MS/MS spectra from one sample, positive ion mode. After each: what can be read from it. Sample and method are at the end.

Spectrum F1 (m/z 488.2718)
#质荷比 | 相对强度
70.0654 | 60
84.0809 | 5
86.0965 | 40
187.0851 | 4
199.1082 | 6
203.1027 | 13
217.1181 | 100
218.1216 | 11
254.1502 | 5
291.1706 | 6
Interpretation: C21H38N5O8+; most likely C21H37N5O8 as [M+H]+. No structure assigned. Class: Polypeptides. tR 2.1 min.
Assigned peaks: 70.0654: C4H8N+; 84.0809: C5H10N+; 86.0965: C5H12N+; 199.1082: C9H15N2O3+; 203.1027: C8H15N2O4+; 217.1181: C9H17N2O4+; 254.1502: C12H20N3O3+; 291.1706: C16H23N2O3+

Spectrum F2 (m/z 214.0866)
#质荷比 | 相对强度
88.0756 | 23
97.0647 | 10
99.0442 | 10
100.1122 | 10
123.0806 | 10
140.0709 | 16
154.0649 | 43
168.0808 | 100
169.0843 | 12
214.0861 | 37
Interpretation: The ion is C13H12NO2+. tR 2.1 min.
Assigned peaks: 99.0442: C5H7O2+; 154.0649: C11H8N+ (loss of C2H4O2); 168.0808: C12H10N+ (loss of CH2O2); 214.0861: precursor

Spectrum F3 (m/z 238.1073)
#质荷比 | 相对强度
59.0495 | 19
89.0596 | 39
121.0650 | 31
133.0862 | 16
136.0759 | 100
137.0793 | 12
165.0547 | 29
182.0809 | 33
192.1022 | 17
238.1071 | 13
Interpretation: [M+H]+ of C12H15NO4; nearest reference CCC(=O)NC(Cc1ccc(O)cc1)C(=O)O, or a close isomer. tR 2.1 min.
Assigned peaks: 89.0596: C4H9O2+; 121.0650: C8H9O+; 133.0862: C6H13O3+; 136.0759: C8H10NO+; 165.0547: C9H9O3+ (loss of C3H7NO); 182.0809: C9H12NO3+ (loss of C3H4O); 192.1022: C11H14NO2+ (loss of CH2O2); 238.1071: precursor

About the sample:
Organism or sample type: Homo sapiens
MS platform: Q Exactive
Study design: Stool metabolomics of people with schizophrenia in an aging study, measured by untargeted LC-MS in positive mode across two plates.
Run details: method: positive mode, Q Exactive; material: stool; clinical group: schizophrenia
Study: Schizophrenia and aging study
